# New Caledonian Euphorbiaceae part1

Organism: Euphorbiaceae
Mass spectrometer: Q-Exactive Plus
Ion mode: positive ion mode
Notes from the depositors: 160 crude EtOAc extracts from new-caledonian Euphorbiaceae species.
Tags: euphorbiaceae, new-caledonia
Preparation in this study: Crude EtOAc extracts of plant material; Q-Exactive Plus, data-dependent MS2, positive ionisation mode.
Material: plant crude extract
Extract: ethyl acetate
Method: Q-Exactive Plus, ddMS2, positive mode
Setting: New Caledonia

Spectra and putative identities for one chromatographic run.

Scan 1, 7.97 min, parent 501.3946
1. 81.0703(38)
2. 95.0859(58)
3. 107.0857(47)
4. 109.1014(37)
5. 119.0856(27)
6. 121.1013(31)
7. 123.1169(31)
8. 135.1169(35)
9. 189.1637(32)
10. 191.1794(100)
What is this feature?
C32H53O4+ fits the precursor and fragments; [M+H]+ of C32H52O4. Structure not assigned.
Assigned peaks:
81.0703 C6H9+
95.0859 C7H11+
107.0857 C8H11+
109.1014 C8H13+
119.0856 C9H11+
123.1169 C9H15+
189.1637 C14H21+
191.1794 C14H23+

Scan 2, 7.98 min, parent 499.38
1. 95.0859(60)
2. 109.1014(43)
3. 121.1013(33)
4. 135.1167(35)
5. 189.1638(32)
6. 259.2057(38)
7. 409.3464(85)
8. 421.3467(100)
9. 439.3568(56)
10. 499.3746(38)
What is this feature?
Formula C32H50O4, ion [M+H]+. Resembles 2a-Acetoxy-3,22-stictandione (C1CC2(C)C(CCC3C4(C)CCC(C)(C)C(=O)C4CCC32C)C2(C)CC(OC(C)=O)C(=O)C(C)(C)C12) but not peak for peak; possibly an isomer.
Assigned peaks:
95.0859 C7H11+
109.1014 C8H13+
189.1638 C14H21+
421.3467 C30H45O+ loss of C2H6O3
439.3568 C30H47O2+ loss of C2H4O2
499.3746 C32H51O4+ precursor

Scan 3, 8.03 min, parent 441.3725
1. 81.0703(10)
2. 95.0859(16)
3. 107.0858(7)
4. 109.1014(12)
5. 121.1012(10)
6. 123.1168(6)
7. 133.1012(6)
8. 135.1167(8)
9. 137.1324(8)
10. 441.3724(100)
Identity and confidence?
[M+H]+ of C30H48O2. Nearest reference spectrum 22-Hydoxy-2-hopen-1-one, CC(C)(O)C1CCC2(C)C1CCC1(C)C2CCC2C3(C)C(=O)C=CC(C)(C)C3CCC21C; the fit is partial, so an isomer is as likely.
Assigned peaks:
81.0703 C6H9+
95.0859 C7H11+
107.0858 C8H11+
109.1014 C8H13+
123.1168 C9H15+
137.1324 C10H17+
441.3724 C30H49O2+ precursor

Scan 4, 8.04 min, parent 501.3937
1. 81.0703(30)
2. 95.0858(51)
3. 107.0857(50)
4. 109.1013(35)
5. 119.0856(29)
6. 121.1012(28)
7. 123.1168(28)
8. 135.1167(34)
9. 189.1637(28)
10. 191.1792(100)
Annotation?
Ion C32H53O4+; neutral C32H52O4, RDBE 7; structure open.
Assigned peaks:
81.0703 C6H9+
95.0858 C7H11+
107.0857 C8H11+
109.1013 C8H13+
119.0856 C9H11+
123.1168 C9H15+
189.1637 C14H21+
191.1792 C14H23+

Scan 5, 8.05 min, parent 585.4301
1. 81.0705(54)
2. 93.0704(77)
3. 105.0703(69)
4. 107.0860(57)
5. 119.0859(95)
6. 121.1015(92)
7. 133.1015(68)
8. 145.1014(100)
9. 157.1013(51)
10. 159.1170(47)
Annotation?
[M+H]+ of C40H56O3. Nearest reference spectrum Antheraxanthin, CC(C=CC=C(C)C=CC1=C(C)CC(O)CC1(C)C)=CC=CC=C(C)C=CC=C(C)C=CC12OC1(C)CC(O)CC2(C)C; the fit is partial, so an isomer is as likely. Class: Prenol lipids.
Assigned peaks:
93.0704 C7H9+
105.0703 C8H9+
107.0860 C8H11+
119.0859 C9H11+
157.1013 C12H13+

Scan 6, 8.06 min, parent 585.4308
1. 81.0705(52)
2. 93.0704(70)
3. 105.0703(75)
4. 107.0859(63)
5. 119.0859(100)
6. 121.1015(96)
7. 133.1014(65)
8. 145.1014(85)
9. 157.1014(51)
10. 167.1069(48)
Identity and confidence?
C40H56O3, [M+H]+: Antheraxanthin or an isomer (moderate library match). C1(C)(C)CC(O)CC(C)=C1C=CC(C)=CC=CC(C)=CC=CC=C(C)C=CC=C(C)C=CC12OC1(C)CC(O)CC2(C)C. (Lipids and lipid-like molecules / Prenol lipids).
Assigned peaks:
93.0704 C7H9+
105.0703 C8H9+
107.0859 C8H11+
119.0859 C9H11+
157.1014 C12H13+

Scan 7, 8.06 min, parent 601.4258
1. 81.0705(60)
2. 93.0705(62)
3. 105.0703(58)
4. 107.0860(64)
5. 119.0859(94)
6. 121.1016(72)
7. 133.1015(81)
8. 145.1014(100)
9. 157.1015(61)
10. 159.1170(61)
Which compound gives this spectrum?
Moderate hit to Nostoxanthin, CC(C=CC=C(C)C=CC1=C(C)CC(O)C(O)C1(C)C)=CC=CC=C(C)C=CC=C(C)C=CC1=C(C)CC(O)C(O)C1(C)C; C40H56O4 as [M+H]+. The formula is firmer than the structure. Belongs to Lipids and lipid-like molecules > Prenol lipids.
Assigned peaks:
93.0705 C7H9+
105.0703 C8H9+
107.0860 C8H11+
119.0859 C9H11+
157.1015 C12H13+

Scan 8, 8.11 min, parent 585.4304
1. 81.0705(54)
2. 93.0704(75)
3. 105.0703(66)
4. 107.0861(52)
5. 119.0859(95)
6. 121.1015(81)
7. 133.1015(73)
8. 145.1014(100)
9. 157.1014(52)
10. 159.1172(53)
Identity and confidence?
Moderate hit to Antheraxanthin, CC(C=CC=C(C)C=CC1=C(C)CC(O)CC1(C)C)=CC=CC=C(C)C=CC=C(C)C=CC12OC1(C)CC(O)CC2(C)C; C40H56O3 as [M+H]+. The formula is firmer than the structure. (Prenol lipids).
Assigned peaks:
93.0704 C7H9+
105.0703 C8H9+
107.0861 C8H11+
119.0859 C9H11+
157.1014 C12H13+

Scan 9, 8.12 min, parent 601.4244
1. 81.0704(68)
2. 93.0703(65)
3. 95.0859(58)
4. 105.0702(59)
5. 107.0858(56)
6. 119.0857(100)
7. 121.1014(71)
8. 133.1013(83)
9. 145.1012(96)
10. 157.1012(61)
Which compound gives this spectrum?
Formula C40H56O4, ion [M+H]+. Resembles Nostoxanthin (CC(C=CC=C(C)C=CC1=C(C)CC(O)C(O)C1(C)C)=CC=CC=C(C)C=CC=C(C)C=CC1=C(C)CC(O)C(O)C1(C)C) but not peak for peak; possibly an isomer. Class: Prenol lipids.
Assigned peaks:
93.0703 C7H9+
95.0859 C7H11+
105.0702 C8H9+
107.0858 C8H11+
119.0857 C9H11+
157.1012 C12H13+

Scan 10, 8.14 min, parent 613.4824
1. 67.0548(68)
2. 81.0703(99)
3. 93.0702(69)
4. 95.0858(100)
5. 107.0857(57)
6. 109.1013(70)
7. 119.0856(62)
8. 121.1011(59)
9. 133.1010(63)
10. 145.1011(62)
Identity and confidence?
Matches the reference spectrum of DG 36:6: C39H64O5, ion [M+H]+. Only the total of carbons and double bonds is known. Class: diacylglycerol.
Assigned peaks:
67.0548 C5H7+
81.0703 C6H9+
93.0702 C7H9+
95.0858 C7H11+
107.0857 C8H11+
109.1013 C8H13+
119.0856 C9H11+

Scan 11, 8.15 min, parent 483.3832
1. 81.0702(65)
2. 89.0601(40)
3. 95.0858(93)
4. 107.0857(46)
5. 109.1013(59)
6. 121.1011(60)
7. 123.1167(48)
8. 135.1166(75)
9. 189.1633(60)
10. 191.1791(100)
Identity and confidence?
Formula C32H50O3 ([M+H]+), rings plus double bonds: 8. No structure assigned.
Assigned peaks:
81.0702 C6H9+
95.0858 C7H11+
107.0857 C8H11+
109.1013 C8H13+
123.1167 C9H15+
189.1633 C14H21+
191.1791 C14H23+

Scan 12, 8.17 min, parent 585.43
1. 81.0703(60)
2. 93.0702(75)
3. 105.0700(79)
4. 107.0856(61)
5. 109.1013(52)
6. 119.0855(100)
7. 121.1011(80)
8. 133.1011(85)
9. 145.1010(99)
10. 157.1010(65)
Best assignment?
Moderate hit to Antheraxanthin, CC(C=CC=C(C)C=CC1=C(C)CC(O)CC1(C)C)=CC=CC=C(C)C=CC=C(C)C=CC12OC1(C)CC(O)CC2(C)C; C40H56O3 as [M+H]+. The formula is firmer than the structure. (Lipids and lipid-like molecules / Prenol lipids).
Assigned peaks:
93.0702 C7H9+
105.0700 C8H9+
107.0856 C8H11+
109.1013 C8H13+
119.0855 C9H11+
157.1010 C12H13+

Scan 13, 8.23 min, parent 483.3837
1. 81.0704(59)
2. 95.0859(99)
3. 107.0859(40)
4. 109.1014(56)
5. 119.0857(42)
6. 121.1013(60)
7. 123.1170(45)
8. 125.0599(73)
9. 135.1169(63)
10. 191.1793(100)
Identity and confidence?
Formula only (level 4): C32H50O3, [M+H]+.
Assigned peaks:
81.0704 C6H9+
95.0859 C7H11+
107.0859 C8H11+
109.1014 C8H13+
119.0857 C9H11+
123.1170 C9H15+
125.0599 C7H9O2+
191.1793 C14H23+

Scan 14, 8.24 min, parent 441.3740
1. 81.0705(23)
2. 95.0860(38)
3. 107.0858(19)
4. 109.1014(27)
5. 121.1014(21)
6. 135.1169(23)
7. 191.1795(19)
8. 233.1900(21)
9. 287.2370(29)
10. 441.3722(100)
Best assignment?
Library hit: 11-oxo-alpha-amyrin; C30H48O2; [M+H]+; C12(C)CCC3(C)CCC(C)C(C)C3C1=CC(=O)C1C3(C)CCC(O)C(C)(C)C3CCC12C. Belongs to Prenol lipids.
Assigned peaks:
81.0705 C6H9+
95.0860 C7H11+
107.0858 C8H11+
109.1014 C8H13+
191.1795 C14H23+
233.1900 C16H25O+
287.2370 C20H31O+ loss of C10H18O
441.3722 C30H49O2+ precursor

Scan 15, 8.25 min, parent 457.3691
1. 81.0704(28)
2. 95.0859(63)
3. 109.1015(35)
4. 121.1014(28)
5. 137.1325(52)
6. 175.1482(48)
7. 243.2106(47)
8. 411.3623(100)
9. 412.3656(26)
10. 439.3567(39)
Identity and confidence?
Level 3: C30H48O3 | [M+H]+ | Oleanolic acid or isomer | CC1(C)CCC2(C(=O)O)CCC3(C)C(=CCC4C5(C)CCC(O)C(C)(C)C5CCC43C)C2C1 Alternative with the same formula: Ursolic acid (CC1CCC2(C(=O)O)CCC3(C)C(=CCC4C5(C)CCC(O)C(C)(C)C5CCC43C)C2C1C). Belongs to Lipids and lipid-like molecules > Prenol lipids.
Assigned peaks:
81.0704 C6H9+
95.0859 C7H11+
109.1015 C8H13+
175.1482 C13H19+
411.3623 C29H47O+ loss of CH2O2
439.3567 C30H47O2+ loss of H2O

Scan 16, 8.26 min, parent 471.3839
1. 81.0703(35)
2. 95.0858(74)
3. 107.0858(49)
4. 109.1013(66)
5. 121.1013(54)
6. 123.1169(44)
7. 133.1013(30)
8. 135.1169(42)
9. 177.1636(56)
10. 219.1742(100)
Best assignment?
No confident match or formula.

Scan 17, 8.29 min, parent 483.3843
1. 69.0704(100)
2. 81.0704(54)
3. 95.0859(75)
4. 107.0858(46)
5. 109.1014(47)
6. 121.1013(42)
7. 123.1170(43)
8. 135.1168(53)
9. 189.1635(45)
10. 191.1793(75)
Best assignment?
[M+H]+ of C32H50O3; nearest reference O=C1CCC2(C)C(CCC3(C)C2CCC2C4C(C(=C)C)CCC4(COC(C)=O)CCC23C)C1(C)C, or a close isomer. Class: Lipids and lipid-like molecules / Prenol lipids.
Assigned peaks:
69.0704 C5H9+
81.0704 C6H9+
95.0859 C7H11+
107.0858 C8H11+
109.1014 C8H13+
123.1170 C9H15+
189.1635 C14H21+

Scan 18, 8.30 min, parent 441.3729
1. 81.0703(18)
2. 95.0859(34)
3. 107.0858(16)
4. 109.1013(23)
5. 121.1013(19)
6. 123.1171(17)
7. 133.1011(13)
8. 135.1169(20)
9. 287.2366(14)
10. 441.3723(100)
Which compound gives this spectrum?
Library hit: 11-oxo-alpha-amyrin; C30H48O2; [M+H]+; CC1CCC2(C)CCC3(C)C(=CC(=O)C4C5(C)CCC(O)C(C)(C)C5CCC43C)C2C1C. Class: Prenol lipids.
Assigned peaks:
81.0703 C6H9+
95.0859 C7H11+
107.0858 C8H11+
109.1013 C8H13+
123.1171 C9H15+
287.2366 C20H31O+ loss of C10H18O
441.3723 C30H49O2+ precursor

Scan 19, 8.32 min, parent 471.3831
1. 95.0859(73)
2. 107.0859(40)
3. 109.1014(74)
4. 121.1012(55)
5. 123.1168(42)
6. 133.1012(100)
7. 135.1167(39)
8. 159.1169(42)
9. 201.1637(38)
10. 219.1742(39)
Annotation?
Tentative: Eburicoic acid (C31H50O3, [M+H]+), OC1CCC2(C)C3=C(CCC2C1(C)C)C1(C)CCC(C(CCC(=C)C(C)C)C(=O)O)C1(C)CC3, or a close isomer. Class: Lipids and lipid-like molecules > Prenol lipids.
Assigned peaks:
95.0859 C7H11+
107.0859 C8H11+
109.1014 C8H13+
123.1168 C9H15+
201.1637 C15H21+

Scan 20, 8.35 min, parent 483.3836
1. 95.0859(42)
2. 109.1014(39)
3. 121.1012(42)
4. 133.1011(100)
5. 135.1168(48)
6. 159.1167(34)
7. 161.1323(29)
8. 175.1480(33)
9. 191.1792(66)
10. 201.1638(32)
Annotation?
[M+H]+ of C32H50O3; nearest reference C=C(C)C1CCC2(COC(C)=O)CCC3(C)C(CCC4C5(C)CCC(=O)C(C)(C)C5CCC43C)C12, or a close isomer. Belongs to Lipids and lipid-like molecules > Prenol lipids.
Assigned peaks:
95.0859 C7H11+
109.1014 C8H13+
161.1323 C12H17+
175.1480 C13H19+
201.1638 C15H21+

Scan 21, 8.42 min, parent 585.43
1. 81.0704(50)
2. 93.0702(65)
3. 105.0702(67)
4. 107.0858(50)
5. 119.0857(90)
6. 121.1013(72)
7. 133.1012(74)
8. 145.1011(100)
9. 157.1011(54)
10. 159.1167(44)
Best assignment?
[M+H]+ of C40H56O3. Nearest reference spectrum Antheraxanthin, CC(C=CC=C(C)C=CC1=C(C)CC(O)CC1(C)C)=CC=CC=C(C)C=CC=C(C)C=CC12OC1(C)CC(O)CC2(C)C; the fit is partial, so an isomer is as likely. Class: Lipids and lipid-like molecules / Prenol lipids.
Assigned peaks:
93.0702 C7H9+
105.0702 C8H9+
107.0858 C8H11+
119.0857 C9H11+
157.1011 C12H13+

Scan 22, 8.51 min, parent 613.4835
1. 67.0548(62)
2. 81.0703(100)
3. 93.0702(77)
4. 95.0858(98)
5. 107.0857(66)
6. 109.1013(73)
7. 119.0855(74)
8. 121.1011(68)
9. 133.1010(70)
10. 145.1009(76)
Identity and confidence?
[M+H]+ of DG 36:6, C39H64O5; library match, given at the level the spectrum supports. Belongs to diacylglycerol.
Assigned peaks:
67.0548 C5H7+
81.0703 C6H9+
93.0702 C7H9+
95.0858 C7H11+
107.0857 C8H11+
109.1013 C8H13+
119.0855 C9H11+

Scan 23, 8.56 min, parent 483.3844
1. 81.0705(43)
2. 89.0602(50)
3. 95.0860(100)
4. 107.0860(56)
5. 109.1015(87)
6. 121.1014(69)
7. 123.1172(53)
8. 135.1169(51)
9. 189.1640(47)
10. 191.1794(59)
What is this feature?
[M+H]+ of C32H50O3; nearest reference C=C(C)C1CCC2(COC(C)=O)CCC3(C)C(CCC4C5(C)CCC(=O)C(C)(C)C5CCC43C)C12, or a close isomer. Class: Lipids and lipid-like molecules / Prenol lipids.
Assigned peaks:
81.0705 C6H9+
95.0860 C7H11+
107.0860 C8H11+
109.1015 C8H13+
123.1172 C9H15+
189.1640 C14H21+

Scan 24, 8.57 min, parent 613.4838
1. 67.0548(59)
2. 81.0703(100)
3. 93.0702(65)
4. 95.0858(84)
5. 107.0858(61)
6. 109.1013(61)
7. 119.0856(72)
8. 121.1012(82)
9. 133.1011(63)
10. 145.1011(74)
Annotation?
Lipid DG 36:6 (C39H64O5, [M+H]+), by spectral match. Compound class: diacylglycerol.
Assigned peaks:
67.0548 C5H7+
81.0703 C6H9+
93.0702 C7H9+
95.0858 C7H11+
107.0858 C8H11+
109.1013 C8H13+
119.0856 C9H11+

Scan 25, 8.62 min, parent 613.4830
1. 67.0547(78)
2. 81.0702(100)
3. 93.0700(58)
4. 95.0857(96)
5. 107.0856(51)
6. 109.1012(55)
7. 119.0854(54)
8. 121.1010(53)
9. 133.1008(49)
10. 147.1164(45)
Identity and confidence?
C39H64O5, seen as [M+H]+: DG 36:6. Sum composition; the individual chains are not resolved. (diacylglycerol).
Assigned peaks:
67.0547 C5H7+
81.0702 C6H9+
93.0700 C7H9+
95.0857 C7H11+
107.0856 C8H11+
109.1012 C8H13+
119.0854 C9H11+

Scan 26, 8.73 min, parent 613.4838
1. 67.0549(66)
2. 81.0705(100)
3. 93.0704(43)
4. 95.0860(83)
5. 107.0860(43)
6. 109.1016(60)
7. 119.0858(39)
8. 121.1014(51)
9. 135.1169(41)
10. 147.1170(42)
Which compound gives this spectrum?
[M+H]+ of DG 36:6, C39H64O5; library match, given at the level the spectrum supports. Sum composition; the individual chains are not resolved. Compound class: diacylglycerol.
Assigned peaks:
67.0549 C5H7+
81.0705 C6H9+
93.0704 C7H9+
95.0860 C7H11+
107.0860 C8H11+
109.1016 C8H13+
119.0858 C9H11+

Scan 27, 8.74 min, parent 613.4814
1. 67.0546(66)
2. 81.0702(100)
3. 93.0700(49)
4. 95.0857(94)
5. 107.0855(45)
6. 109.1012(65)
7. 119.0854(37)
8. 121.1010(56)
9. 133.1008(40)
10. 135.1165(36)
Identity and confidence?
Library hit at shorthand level: DG 36:6 | C39H64O5 | [M+H]+. Only the total of carbons and double bonds is known. Compound class: diacylglycerol.
Assigned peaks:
67.0546 C5H7+
81.0702 C6H9+
93.0700 C7H9+
95.0857 C7H11+
107.0855 C8H11+
109.1012 C8H13+
119.0854 C9H11+

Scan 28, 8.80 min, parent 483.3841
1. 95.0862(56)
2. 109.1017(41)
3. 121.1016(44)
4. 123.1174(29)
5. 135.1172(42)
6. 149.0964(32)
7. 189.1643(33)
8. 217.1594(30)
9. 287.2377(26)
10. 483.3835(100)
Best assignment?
C32H50O3, [M+H]+: C=C(C)C1CCC2(COC(C)=O)CCC3(C)C(CCC4C5(C)CCC(=O)C(C)(C)C5CCC43C)C12 or an isomer (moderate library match). Belongs to Lipids and lipid-like molecules / Prenol lipids.
Assigned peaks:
95.0862 C7H11+
109.1017 C8H13+
123.1174 C9H15+
189.1643 C14H21+
483.3835 C32H51O3+ precursor

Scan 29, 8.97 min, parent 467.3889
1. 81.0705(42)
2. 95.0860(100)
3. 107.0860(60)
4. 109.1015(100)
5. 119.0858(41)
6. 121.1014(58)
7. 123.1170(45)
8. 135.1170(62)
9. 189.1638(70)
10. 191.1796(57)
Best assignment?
4,5,9,9,13,20,20-heptamethyl-24-oxahexacyclo[17.3.2.0<1,18>.0<4,17>.0<5,14>.0< 8,13>]tetracos-10-yl acetate, C32H52O3, [M+H-H2O]+, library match (level 2). SMILES CC(=O)OC1CCC2(C)C(CCC3(C)C2CCC2C4C5OCC4(CCC5(C)C)CCC23C)C1(C)C. Compound class: Lipids and lipid-like molecules / Prenol lipids.
Assigned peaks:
81.0705 C6H9+
95.0860 C7H11+
107.0860 C8H11+
109.1015 C8H13+
119.0858 C9H11+
123.1170 C9H15+
189.1638 C14H21+
191.1796 C14H23+

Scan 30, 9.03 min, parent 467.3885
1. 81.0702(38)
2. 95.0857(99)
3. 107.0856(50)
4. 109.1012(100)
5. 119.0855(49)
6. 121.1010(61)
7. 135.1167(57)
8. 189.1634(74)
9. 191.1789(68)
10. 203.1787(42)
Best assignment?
4,5,9,9,13,20,20-heptamethyl-24-oxahexacyclo[17.3.2.0<1,18>.0<4,17>.0<5,14>.0< 8,13>]tetracos-10-yl acetate, C32H52O3, [M+H-H2O]+, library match (level 2). SMILES CC(=O)OC1CCC2(C)C(CCC3(C)C2CCC2C4C5OCC4(CCC5(C)C)CCC23C)C1(C)C. (Lipids and lipid-like molecules / Prenol lipids).
Assigned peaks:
81.0702 C6H9+
95.0857 C7H11+
107.0856 C8H11+
109.1012 C8H13+
119.0855 C9H11+
189.1634 C14H21+
191.1789 C14H23+
203.1787 C15H23+

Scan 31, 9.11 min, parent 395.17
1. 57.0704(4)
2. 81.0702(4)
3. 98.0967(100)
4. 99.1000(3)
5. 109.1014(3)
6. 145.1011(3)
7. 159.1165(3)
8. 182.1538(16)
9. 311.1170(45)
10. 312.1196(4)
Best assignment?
No annotation.

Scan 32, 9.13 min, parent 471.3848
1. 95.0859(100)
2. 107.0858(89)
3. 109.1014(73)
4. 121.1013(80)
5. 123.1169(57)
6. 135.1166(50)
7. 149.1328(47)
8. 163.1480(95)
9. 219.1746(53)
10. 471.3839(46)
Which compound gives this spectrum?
No annotation.

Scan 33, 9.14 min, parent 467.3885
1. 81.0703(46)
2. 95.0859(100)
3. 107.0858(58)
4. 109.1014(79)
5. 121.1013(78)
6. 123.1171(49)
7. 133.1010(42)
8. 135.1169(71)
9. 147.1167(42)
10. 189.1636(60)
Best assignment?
Level 2: 4,5,9,9,13,20,20-heptamethyl-24-oxahexacyclo[17.3.2.0<1,18>.0<4,17>.0<5,14>.0< 8,13>]tetracos-10-yl acetate | C32H52O3 | [M+H-H2O]+ | CC(=O)OC1CCC2(C)C(CCC3(C)C2CCC2C4C5OCC4(CCC5(C)C)CCC23C)C1(C)C. Belongs to Lipids and lipid-like molecules / Prenol lipids.
Assigned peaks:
81.0703 C6H9+
95.0859 C7H11+
107.0858 C8H11+
109.1014 C8H13+
123.1171 C9H15+
189.1636 C14H21+

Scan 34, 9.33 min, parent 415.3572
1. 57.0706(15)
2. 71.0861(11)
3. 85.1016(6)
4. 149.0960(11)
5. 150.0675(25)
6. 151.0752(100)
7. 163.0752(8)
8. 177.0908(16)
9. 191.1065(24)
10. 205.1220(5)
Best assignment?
Unknown.

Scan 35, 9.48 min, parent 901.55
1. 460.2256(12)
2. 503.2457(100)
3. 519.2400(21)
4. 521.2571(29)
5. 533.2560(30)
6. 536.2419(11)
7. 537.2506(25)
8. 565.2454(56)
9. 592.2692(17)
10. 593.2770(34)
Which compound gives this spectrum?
Unknown.

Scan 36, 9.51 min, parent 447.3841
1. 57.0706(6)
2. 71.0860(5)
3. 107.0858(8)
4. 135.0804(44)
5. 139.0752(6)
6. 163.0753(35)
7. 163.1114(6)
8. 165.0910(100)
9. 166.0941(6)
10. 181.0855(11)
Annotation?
Not annotated.

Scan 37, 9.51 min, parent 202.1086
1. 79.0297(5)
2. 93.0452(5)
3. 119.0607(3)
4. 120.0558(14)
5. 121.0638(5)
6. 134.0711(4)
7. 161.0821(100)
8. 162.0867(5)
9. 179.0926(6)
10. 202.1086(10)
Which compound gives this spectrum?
C10H13N5O, seen as [M+H-H2O]+. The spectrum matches Zeatin, c1(NCC=C(C)CO)ncnc2[nH]cnc12 (MSI level 2). Belongs to Organoheterocyclic compounds / Imidazopyrimidines.
Assigned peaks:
79.0297 C4H3N2+ loss of C6H9N3
120.0558 C6H6N3+ loss of C4H6N2
134.0711 C7H8N3+ loss of C3H4N2
161.0821 C8H9N4+ loss of C2H3N
202.1086 C10H12N5+ precursor
